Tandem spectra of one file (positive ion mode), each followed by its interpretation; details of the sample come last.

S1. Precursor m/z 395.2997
mz[57.071]=35 = C4H9+
mz[67.055]=6 = C5H7+
mz[69.071]=6 = C5H9+
mz[71.086]=48 = C5H11+
mz[73.065]=8 = C4H9O+
mz[81.070]=5 = C6H9+
mz[89.060]=100 = C4H9O2+
mz[107.070]=4 = C4H11O3+
mz[130.086]=4
mz[133.086]=34 = C6H13O3+
mz[177.112]=9 = C8H17O4+
What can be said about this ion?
Ion C20H43O7+, likely [M+H]+ of C20H42O7; structure open. Likely class: Organooxygen compounds. (p = 0.97). Energy setting: 27.5.
Chance of each structure for C20H42O7 [M+H]+: CCCCCCCCOCCOCCOCCOCCOCCOCCO, p=0.46; something else, p=0.54

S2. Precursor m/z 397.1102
mz[147.005]=2
mz[165.016]=4 = C6H6NaO4+
mz[185.042]=2 = C6H10NaO5+
mz[203.053]=2 = C6H12NaO6+ (loss of C10H10O4)
mz[217.047]=3 = C10H10NaO4+ (loss of C6H12O6)
mz[235.058]=38 = C10H12NaO5+ (loss of C6H10O5)
mz[255.084]=10 = C10H16NaO6+ (loss of C6H6O4)
mz[397.110]=100 = precursor
Identity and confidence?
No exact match. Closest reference: Secologanoside 7-methyl ester, C=CC1C(OC2OC(CO)C(O)C(O)C2O)OC=C(C(=O)O)C1CC(=O)O ([M+Na]+ 413.1054), shifted by -15.9949 (-O). (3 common, 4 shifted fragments) That gives C16H22O10 ([M+Na]+). Most simply one oxygen fewer (a deoxy form), position undetermined. Treat the relationship as a lead only. Energy setting: 27.5.

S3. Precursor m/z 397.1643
mz[91.055]=11 = C7H7+
mz[119.049]=7 = C8H7O+
mz[133.029]=7 = C8H5O2+
mz[137.060]=90 = C8H9O2+
mz[149.060]=7 = C9H9O2+
mz[151.075]=10 = C9H11O2+
mz[159.081]=7 = C11H11O+
mz[161.060]=10 = C10H9O2+
mz[182.073]=7
mz[185.096]=7 = C13H13O+
mz[187.076]=9 = C12H11O2+
mz[197.096]=9 = C14H13O+
mz[198.067]=15 = C13H10O2+•
mz[199.075]=9 = C13H11O2+ (loss of C10H14O4)
mz[213.091]=23 = C14H13O2+ (loss of C9H12O4)
mz[225.092]=12 = C15H13O2+ (loss of C8H12O4)
mz[243.101]=19 = C15H15O3+ (loss of C8H10O3)
mz[255.103]=7 = C16H15O3+ (loss of C7H10O3)
mz[273.113]=55 = C16H17O4+ (loss of C7H8O2)
mz[303.102]=8 = C20H15O3+ (loss of C3H10O3)
mz[307.096]=10
mz[308.104]=7
mz[321.112]=8 = C20H17O4+ (loss of C3H8O2)
mz[335.127]=7
mz[351.122]=14
mz[354.146]=19 = C21H22O5+•
mz[379.154]=19 = C23H23O5+ (loss of H2O)
mz[397.165]=100 = precursor
What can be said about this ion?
Ion formula C23H25O6+; adduct and structure open. (p = 0.98). Energy setting: 27.5.

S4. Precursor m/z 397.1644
mz[91.055]=13 = C7H7+
mz[119.049]=6 = C8H7O+
mz[129.070]=8 = C10H9+
mz[131.085]=8 = C10H11+
mz[133.028]=7 = C8H5O2+
mz[137.060]=80 = C8H9O2+
mz[149.060]=6 = C9H9O2+
mz[151.076]=8 = C9H11O2+
mz[159.080]=7 = C11H11O+
mz[161.060]=13 = C10H9O2+
mz[175.075]=6 = C11H11O2+
mz[182.073]=7
mz[185.096]=8 = C13H13O+
mz[187.075]=6 = C12H11O2+
mz[197.096]=11 = C14H13O+
mz[198.067]=15 = C13H10O2+•
mz[199.075]=9
mz[213.091]=20 = C14H13O2+ (loss of C9H12O4)
mz[215.106]=9 = C14H15O2+ (loss of C9H10O4)
mz[225.091]=12 = C15H13O2+ (loss of C8H12O4)
mz[243.101]=22
mz[273.112]=74 = C16H17O4+ (loss of C7H8O2)
mz[307.096]=9 = C19H15O4+ (loss of C4H10O2)
mz[349.143]=7 = C22H21O4+ (loss of CH4O2)
mz[351.124]=7 = C21H19O5+ (loss of C2H6O)
mz[354.146]=10
mz[379.153]=9
mz[397.165]=100 = precursor
Identity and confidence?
Ion formula C23H25O6+; adduct and structure open. (p = 0.98). Energy setting: 27.5.

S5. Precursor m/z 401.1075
mz[79.055]=42 = C6H7+
mz[81.071]=12 = C6H9+
mz[95.050]=31 = C6H7O+
mz[97.029]=12 = C5H5O2+
mz[103.055]=12 = C8H7+
mz[107.050]=100 = C7H7O+
mz[109.029]=52 = C6H5O2+
mz[109.065]=16 = C7H9O+
mz[121.065]=12 = C8H9O+
mz[123.044]=16 = C7H7O2+
mz[135.044]=41 = C8H7O2+
mz[139.039]=25 = C7H7O3+
mz[149.060]=19 = C9H9O2+
mz[151.039]=27 = C8H7O3+
mz[153.055]=29 = C8H9O3+
mz[165.055]=31 = C9H9O3+
mz[167.070]=73 = C9H11O3+
mz[177.055]=48 = C10H9O3+
mz[179.070]=16 = C10H11O3+
mz[181.050]=44 = C9H9O4+
mz[195.065]=29 = C10H11O4+
mz[209.081]=32 = C11H13O4+ (loss of C6H8O7)
mz[315.086]=32
mz[330.110]=30
mz[343.117]=12
mz[351.122]=14
mz[369.082]=20 = C16H17O10+ (loss of CH4O)
mz[383.149]=35
Annotation?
Best ion formula, uncertain: C17H21O11+. (p = 0.80). Energy setting: 27.5.

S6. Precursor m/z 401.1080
mz[55.019]=4 = C3H3O+
mz[65.039]=4 = C5H5+
mz[85.029]=6 = C4H5O2+
mz[95.013]=6 = C5H3O2+
mz[123.008]=21
mz[141.018]=22 = C6H5O4+
mz[171.065]=4 = C8H11O4+
mz[181.050]=100 = C9H9O4+
mz[209.081]=5 = C11H13O4+ (loss of C6H8O7)
mz[277.071]=7 = C14H13O6+ (loss of C3H8O5)
mz[305.065]=24 = C15H13O7+ (loss of C2H8O4)
Identity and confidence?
Ion C17H21O11+, likely [M+H]+ of C17H20O11; structure open. (p = 0.94). Energy setting: 27.5.

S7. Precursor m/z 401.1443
mz[53.039]=13 = C4H5+
mz[79.055]=28 = C6H7+
mz[81.034]=22 = C5H5O+
mz[91.055]=24 = C7H7+
mz[95.050]=62 = C6H7O+
mz[97.029]=17 = C5H5O2+
mz[103.055]=13 = C8H7+
mz[107.050]=100 = C7H7O+
mz[109.029]=80 = C6H5O2+
mz[111.044]=20 = C6H7O2+
mz[121.065]=18 = C8H9O+
mz[123.044]=28 = C7H7O2+
mz[125.024]=28 = C6H5O3+
mz[135.044]=58 = C8H7O2+
mz[139.039]=56 = C7H7O3+
mz[147.081]=14 = C10H11O+
mz[149.060]=30 = C9H9O2+
mz[151.039]=41 = C8H7O3+
mz[165.055]=47 = C9H9O3+
mz[167.071]=60 = C9H11O3+
mz[177.055]=80 = C10H9O3+
mz[181.049]=31 = C9H9O4+
mz[195.065]=23 = C10H11O4+
mz[209.081]=27 = C11H13O4+ (loss of C7H12O6)
mz[239.092]=23 = C12H15O5+ (loss of C6H10O5)
mz[315.087]=23 = C17H15O6+ (loss of CH10O4)
mz[330.109]=24
mz[383.149]=37
Identity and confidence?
Ion C18H25O10+, likely [M+H]+ of C18H24O10; structure open. (p = 0.82). Energy setting: 27.5.

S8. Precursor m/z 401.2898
mz[55.055]=16 = C4H7+
mz[57.071]=100 = C4H9+
mz[67.055]=28 = C5H7+
mz[69.034]=45 = C4H5O+
mz[69.071]=20 = C5H9+
mz[71.050]=8 = C4H7O+
mz[71.086]=76 = C5H11+
mz[81.034]=65 = C5H5O+
mz[81.071]=46 = C6H9+
mz[83.086]=33 = C6H11+
mz[85.029]=46 = C4H5O2+
mz[85.102]=39 = C6H13+
mz[95.086]=71 = C7H11+
mz[97.029]=38 = C5H5O2+
mz[97.102]=19 = C7H13+
mz[99.044]=10 = C5H7O2+
mz[105.070]=9 = C8H9+
mz[109.029]=42 = C6H5O2+
mz[109.102]=24 = C8H13+
mz[123.117]=19 = C9H15+
mz[127.040]=38 = C6H7O3+
mz[137.132]=14 = C10H17+
mz[145.100]=7
mz[164.132]=8
mz[239.238]=42 = C16H31O+ (loss of C6H10O5)
mz[383.279]=18 = C22H39O5+ (loss of H2O)
Annotation?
Ion formula C22H41O6+; adduct and structure open. (p = 1.00). Energy setting: 27.5.

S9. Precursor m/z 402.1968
mz[56.966]=9
mz[57.034]=20 = C3H5O+
mz[59.050]=7 = C3H7O+
mz[61.029]=7 = C2H5O2+
mz[69.034]=65 = C4H5O+
mz[70.024]=6
mz[70.028]=11
mz[70.066]=11
mz[72.081]=16
mz[73.029]=13 = C3H5O2+
mz[73.066]=100 = C4H9O+
mz[81.034]=7 = C5H5O+
mz[84.045]=7
mz[85.029]=85 = C4H5O2+
mz[86.097]=9
mz[87.045]=45 = C4H7O2+
mz[91.076]=16 = C4H11O2+
mz[97.029]=70 = C5H5O2+
mz[107.049]=9 = C7H7O+
mz[109.029]=6 = C6H5O2+
mz[115.039]=78 = C5H7O3+
mz[127.040]=11 = C6H7O3+
mz[133.050]=83 = C5H9O4+
mz[145.049]=15 = C6H9O4+
mz[147.044]=5 = C9H7O2+
mz[181.049]=7
mz[237.029]=8
mz[241.037]=6
Best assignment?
Ion C15H32NO11+, likely [M+NH4]+ of C15H28O11; structure open. (p = 0.98). Energy setting: 27.5.

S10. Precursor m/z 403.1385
mz[79.055]=61 = C6H7+
mz[91.055]=44 = C7H7+
mz[95.050]=75 = C6H7O+
mz[103.055]=39 = C8H7+
mz[107.050]=49 = C7H7O+
mz[115.054]=32 = C9H7+
mz[128.062]=38 = C10H8+•
mz[129.070]=67 = C10H9+
mz[151.039]=100 = C8H7O3+
mz[153.056]=45
mz[153.069]=60 = C12H9+
mz[155.085]=34 = C12H11+
mz[165.055]=46 = C9H9O3+
mz[165.070]=53 = C13H9+
mz[167.070]=78 = C9H11O3+
mz[181.065]=39 = C13H9O+
mz[181.101]=31 = C14H13+
mz[199.075]=34 = C13H11O2+
mz[211.075]=34 = C14H11O2+ (loss of C7H12O6)
mz[255.065]=34
mz[261.091]=32 = C18H13O2+ (loss of C3H10O6)
mz[279.101]=42 = C18H15O3+ (loss of C3H8O5)
mz[283.097]=46 = C17H15O4+ (loss of C4H8O4)
mz[301.070]=49
mz[315.123]=34 = C18H19O5+ (loss of C3H4O3)
mz[353.101]=67
mz[371.112]=33
mz[385.129]=33 = C21H21O7+ (loss of H2O)
Annotation?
Ion C21H23O8+, likely [M+H]+ of C21H22O8; structure open. (p = 0.92). Energy setting: 27.5.

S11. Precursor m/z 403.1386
mz[69.884]=27
mz[79.055]=50 = C6H7+
mz[81.034]=23 = C5H5O+
mz[91.055]=41 = C7H7+
mz[95.050]=62 = C6H7O+
mz[105.070]=23 = C8H9+
mz[107.049]=100 = C7H7O+
mz[109.029]=86 = C6H5O2+
mz[123.044]=22 = C7H7O2+
mz[129.070]=43 = C10H9+
mz[137.059]=24 = C8H9O2+
mz[139.039]=24 = C7H7O3+
mz[147.044]=26 = C9H7O2+
mz[149.060]=26 = C9H9O2+
mz[151.039]=82 = C8H7O3+
mz[165.055]=88 = C9H9O3+
mz[165.070]=32 = C13H9+
mz[167.070]=42 = C9H11O3+
mz[167.085]=22
mz[177.055]=72 = C10H9O3+
mz[179.086]=28 = C14H11+
mz[181.049]=30 = C9H9O4+
mz[181.064]=23 = C13H9O+
mz[211.076]=29 = C14H11O2+ (loss of C7H12O6)
mz[279.101]=23 = C18H15O3+ (loss of C3H8O5)
mz[297.113]=24 = C18H17O4+ (loss of C3H6O4)
mz[301.070]=33
mz[353.102]=42 = C20H17O6+ (loss of CH6O2)
What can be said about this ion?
Ion C21H23O8+, likely [M+H]+ of C21H22O8; structure open. (p = 0.89). Energy setting: 27.5.
Chance of each structure for C21H22O8 [M+H]+: C=C(C)C1CC23OC4(OC4C2(C(=O)OC)O3)C(C(=C)C)C2C=C(CC1=O)C(=O)O2, p=0.21; COC1C2=C(C(=O)C3OC31)C1C(C)OC2C23C(=O)C4OC4C(O)C2=COC(C)C13, p=0.09; something else, p=0.70

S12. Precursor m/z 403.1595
mz[53.039]=5 = C4H5+
mz[59.050]=15 = C3H7O+
mz[69.034]=5 = C4H5O+
mz[71.050]=5 = C4H7O+
mz[79.055]=21 = C6H7+
mz[81.034]=7 = C5H5O+
mz[85.029]=14 = C4H5O2+
mz[91.055]=6 = C7H7+
mz[93.070]=8 = C7H9+
mz[95.050]=22 = C6H7O+
mz[103.054]=13 = C8H7+
mz[107.050]=75 = C7H7O+
mz[109.029]=100 = C6H5O2+
mz[109.065]=12 = C7H9O+
mz[121.065]=17 = C8H9O+
mz[123.044]=12 = C7H7O2+
mz[131.049]=7 = C9H7O+
mz[137.059]=5 = C8H9O2+
mz[139.039]=27 = C7H7O3+
mz[139.075]=6 = C8H11O2+
mz[149.060]=32 = C9H9O2+
mz[151.039]=22 = C8H7O3+
mz[159.044]=5 = C10H7O2+
mz[165.055]=79 = C9H9O3+
mz[167.071]=14 = C9H11O3+
mz[177.055]=86 = C10H9O3+
mz[181.050]=6 = C9H9O4+
mz[209.081]=58 = C11H13O4+ (loss of C7H14O6)
Annotation?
Ion C18H27O10+, likely [M+H]+ of C18H26O10; structure open. (p = 0.86). Energy setting: 27.5.

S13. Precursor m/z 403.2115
mz[67.055]=30 = C5H7+
mz[79.055]=32 = C6H7+
mz[81.070]=43 = C6H9+
mz[91.055]=66 = C7H7+
mz[93.071]=29 = C7H9+
mz[105.070]=33 = C8H9+
mz[117.070]=48 = C9H9+
mz[128.062]=36 = C10H8+•
mz[129.070]=100 = C10H9+
mz[131.086]=33 = C10H11+
mz[141.070]=90 = C11H9+
mz[143.085]=40 = C11H11+
mz[155.086]=69 = C12H11+
mz[157.065]=32 = C11H9O+
mz[157.101]=29 = C12H13+
mz[167.086]=67 = C13H11+
mz[169.065]=36 = C12H9O+
mz[169.101]=71 = C13H13+
mz[181.101]=44 = C14H13+
mz[183.117]=29 = C14H15+
mz[195.080]=38 = C14H11O+
mz[279.174]=36
mz[297.184]=44
mz[307.155]=51 = C17H23O5+ (loss of C6H8O)
mz[325.180]=82 = C21H25O3+ (loss of C2H6O3)
mz[335.164]=37 = C22H23O3+ (loss of CH8O3)
mz[353.174]=43
mz[385.201]=32 = C23H29O5+ (loss of H2O)
Annotation?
Ion formula C23H31O6+; adduct and structure open. (p = 1.00). Energy setting: 27.5.

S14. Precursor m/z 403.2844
mz[55.055]=23 = C4H7+
mz[67.055]=40 = C5H7+
mz[69.071]=14 = C5H9+
mz[79.055]=73 = C6H7+
mz[81.071]=100 = C6H9+
mz[91.055]=47 = C7H7+
mz[93.070]=71 = C7H9+
mz[95.086]=23 = C7H11+
mz[105.070]=47 = C8H9+
mz[107.086]=31 = C8H11+
mz[109.065]=16 = C7H9O+
mz[109.102]=14 = C8H13+
mz[117.070]=11 = C9H9+
mz[119.086]=36 = C9H11+
mz[121.102]=26 = C9H13+
mz[131.085]=15 = C10H11+
mz[133.101]=41 = C10H13+
mz[135.117]=28 = C10H15+
mz[143.085]=10 = C11H11+
mz[145.101]=14 = C11H13+
mz[147.117]=27 = C11H15+
mz[149.133]=14 = C11H17+
mz[159.117]=15 = C12H15+
mz[161.132]=20 = C12H17+
mz[241.196]=19 = C18H25+ (loss of C7H14O4)
mz[259.206]=63 = C18H27O+ (loss of C7H12O3)
mz[277.215]=13
mz[403.285]=31 = precursor
Identity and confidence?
Ion formula C25H39O4+; adduct and structure open. (p = 1.00). Energy setting: 27.5.

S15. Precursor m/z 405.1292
mz[91.055]=6 = C7H7+
mz[137.060]=10 = C8H9O2+
mz[161.060]=4 = C10H9O2+
mz[167.070]=12 = C9H11O3+
mz[179.071]=5 = C10H11O3+
mz[181.050]=12 = C9H9O4+
mz[197.071]=10 = C12H9N2O+
mz[211.087]=12 = C13H11N2O+ (loss of C6H10O7)
mz[225.066]=17 = C13H9N2O2+ (loss of C6H12O6)
mz[225.102]=9 = C14H13N2O+ (loss of C5H8O7)
mz[239.082]=31 = C14H11N2O2+ (loss of C5H10O6)
mz[245.129]=24 = C14H17N2O2+ (loss of C5H4O6)
mz[253.097]=19 = C15H13N2O2+ (loss of C4H8O6)
mz[257.092]=9 = C14H13N2O3+ (loss of C5H8O5)
mz[267.077]=17 = C15H11N2O3+ (loss of C4H10O5)
mz[271.108]=11 = C15H15N2O3+ (loss of C4H6O5)
mz[281.092]=19 = C16H13N2O3+ (loss of C3H8O5)
mz[285.087]=7 = C15H13N2O4+ (loss of C4H8O4)
mz[289.118]=7 = C15H17N2O4+ (loss of C4H4O4)
mz[299.102]=29 = C16H15N2O4+ (loss of C3H6O4)
mz[309.087]=25 = C17H13N2O4+ (loss of C2H8O4)
mz[311.103]=6 = C17H15N2O4+ (loss of C2H6O4)
mz[327.097]=50 = C17H15N2O5+ (loss of C2H6O3)
mz[329.114]=8 = C17H17N2O5+ (loss of C2H4O3)
mz[345.108]=77 = C17H17N2O6+ (loss of C2H4O2)
mz[355.091]=6
mz[373.103]=100 = C18H17N2O7+ (loss of CH4O)
mz[405.129]=13 = precursor
Best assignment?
Ion C19H21N2O8+, likely [M+H]+ of C19H20N2O8; structure open. (p = 0.81). Energy setting: 27.5.

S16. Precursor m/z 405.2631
mz[55.055]=33 = C4H7+
mz[67.055]=86 = C5H7+
mz[69.034]=40 = C4H5O+
mz[69.071]=31 = C5H9+
mz[79.055]=56 = C6H7+
mz[81.034]=37 = C5H5O+
mz[81.070]=84 = C6H9+
mz[91.055]=74 = C7H7+
mz[93.070]=83 = C7H9+
mz[95.086]=66 = C7H11+
mz[105.070]=81 = C8H9+
mz[107.086]=46 = C8H11+
mz[109.102]=30 = C8H13+
mz[117.070]=36 = C9H9+
mz[119.086]=59 = C9H11+
mz[121.101]=33 = C9H13+
mz[129.070]=32 = C10H9+
mz[131.085]=52 = C10H11+
mz[133.101]=38 = C10H13+
mz[143.085]=29 = C11H11+
mz[145.101]=41 = C11H13+
mz[147.117]=28 = C11H15+
mz[157.101]=23 = C12H13+
mz[159.117]=31 = C12H15+
mz[173.132]=28 = C13H17+
mz[369.242]=60 = C24H33O3+ (loss of 2 H2O)
mz[387.253]=62 = C24H35O4+ (loss of H2O)
mz[405.263]=100 = precursor
Identity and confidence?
Ion formula C24H37O5+; adduct and structure open. (p = 0.99). Energy setting: 27.5.

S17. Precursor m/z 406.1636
mz[56.050]=7 = C3H6N+
mz[57.034]=6 = C3H5O+
mz[58.996]=12 = C2H3S+
mz[76.022]=20 = C2H6NS+
mz[79.055]=5 = C6H7+
mz[81.071]=21 = C6H9+
mz[84.045]=27 = C4H6NO+
mz[86.006]=6 = C3H4NS+
mz[86.990]=8 = C3H3OS+
mz[87.027]=6 = C4H7S+
mz[98.097]=11 = C6H12N+
mz[99.081]=5 = C6H11O+
mz[102.055]=6 = C4H8NO2+
mz[113.042]=5 = C6H9S+
mz[116.017]=24 = C4H6NOS+
mz[130.050]=8 = C5H8NO3+
mz[130.069]=5 = C6H12NS+
mz[144.012]=8 = C5H6NO2S+
mz[156.084]=20 = C8H14NS+
mz[156.102]=11 = C8H14NO2+
mz[157.068]=8 = C8H13OS+
mz[162.022]=22 = C5H8NO3S+
mz[167.070]=12 = C9H11O3+
mz[174.095]=12 = C8H16NOS+
mz[179.048]=11 = C5H11N2O3S+
mz[216.069]=6 = C9H14NO3S+ (loss of C7H14N2O4)
mz[259.111]=100 = C11H19N2O3S+ (loss of C5H9NO4)
mz[313.122]=5 = C14H21N2O4S+ (loss of C2H7NO3)
Which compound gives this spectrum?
Ion C16H28N3O7S+, likely [M+H]+ of C16H27N3O7S; structure open. Likely class: Carboxylic acids and derivatives. (p = 0.93). Energy setting: 27.5.
Chance of each structure for C16H27N3O7S [M+H]+: CCCC(CC=O)SCC(NC(=O)CCC(N)C(=O)O)C(=O)NCC(=O)O, p=0.30; something else, p=0.70

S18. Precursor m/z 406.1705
mz[79.055]=21 = C6H7+
mz[85.029]=25 = C4H5O2+
mz[91.055]=29 = C7H7+
mz[93.070]=38 = C7H9+
mz[107.049]=100 = C7H7O+
mz[109.029]=32 = C6H5O2+
mz[121.065]=33 = C8H9O+
mz[137.060]=94 = C8H9O2+
mz[138.063]=37
mz[149.060]=31 = C9H9O2+
mz[151.039]=44 = C8H7O3+
mz[165.055]=66 = C9H9O3+
mz[166.086]=31 = C9H12NO2+
mz[167.071]=68 = C9H11O3+
mz[177.055]=42 = C10H9O3+
mz[181.050]=65 = C9H9O4+
mz[182.053]=52
mz[195.065]=53 = C10H11O4+
mz[208.098]=28 = C11H14NO3+ (loss of C6H14O7)
mz[209.082]=35 = C11H13O4+ (loss of C6H15NO6)
mz[226.107]=62 = C11H16NO4+ (loss of C6H12O6)
mz[233.081]=41
mz[234.084]=68
mz[244.118]=59 = C11H18NO5+ (loss of C6H10O5)
mz[328.102]=21
mz[356.094]=21
mz[374.104]=22
mz[388.148]=74
What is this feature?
Ion formula C17H28NO10+; adduct and structure open. (p = 0.98). Energy setting: 27.5.

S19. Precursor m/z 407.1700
mz[79.055]=9 = C6H7+
mz[81.070]=9 = C6H9+
mz[91.055]=24 = C7H7+
mz[95.050]=14 = C6H7O+
mz[103.054]=12 = C8H7+
mz[105.070]=8 = C8H9+
mz[107.049]=23 = C7H7O+
mz[119.049]=24 = C8H7O+
mz[121.065]=8 = C8H9O+
mz[123.045]=11 = C7H7O2+
mz[131.049]=11 = C9H7O+
mz[135.080]=8 = C9H11O+
mz[137.060]=100 = C8H9O2+
mz[151.039]=7 = C8H7O3+
mz[151.075]=31 = C9H11O2+
mz[161.060]=14 = C10H9O2+
mz[163.075]=26 = C10H11O2+
mz[165.055]=12 = C9H9O3+
mz[167.070]=32 = C9H11O3+
mz[175.075]=7 = C11H11O2+
mz[177.054]=7 = C10H9O3+
mz[179.071]=7 = C10H11O3+
mz[181.050]=37 = C9H9O4+
mz[181.086]=32 = C10H13O3+
mz[189.091]=9 = C12H13O2+
mz[208.073]=10 = C11H12O4+•
mz[225.075]=22 = C11H13O5+ (loss of C10H14O3)
mz[226.084]=11 = C11H14O5+•
What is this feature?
Ion formula C21H27O8+; adduct and structure open. (p = 1.00). Energy setting: 27.5.

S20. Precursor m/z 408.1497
mz[55.019]=8 = C3H3O+
mz[67.055]=11 = C5H7+
mz[79.055]=10 = C6H7+
mz[81.070]=15 = C6H9+
mz[85.029]=21 = C4H5O2+
mz[91.055]=12 = C7H7+
mz[95.050]=34 = C6H7O+
mz[97.029]=11 = C5H5O2+
mz[107.049]=8 = C7H7O+
mz[119.049]=9 = C8H7O+
mz[123.044]=23 = C7H7O2+
mz[124.076]=9
mz[125.023]=10 = C6H5O3+
mz[137.060]=8 = C8H9O2+
mz[147.044]=14 = C9H7O2+
mz[151.039]=100 = C8H7O3+
mz[165.055]=11 = C9H9O3+
mz[167.033]=11
mz[167.070]=8 = C9H11O3+
mz[175.039]=8 = C10H7O3+
mz[179.071]=12 = C10H11O3+
mz[193.049]=10 = C10H9O4+
mz[195.065]=9 = C10H11O4+
mz[211.060]=60 = C10H11O5+ (loss of C6H15NO6)
mz[228.087]=24 = C10H14NO5+ (loss of C6H12O6)
mz[229.071]=14 = C10H13O6+ (loss of C6H13NO5)
mz[246.097]=8 = C10H16NO6+ (loss of C6H10O5)
mz[261.109]=22
What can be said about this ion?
Ion formula C16H26NO11+; adduct and structure open. (p = 1.00). Energy setting: 27.5.

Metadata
Study organism: Lonicera japonica
MS platform: Q Exactive
Study: Reference metabolome of Lonicera japonica, several tissues, redundant spectra removed
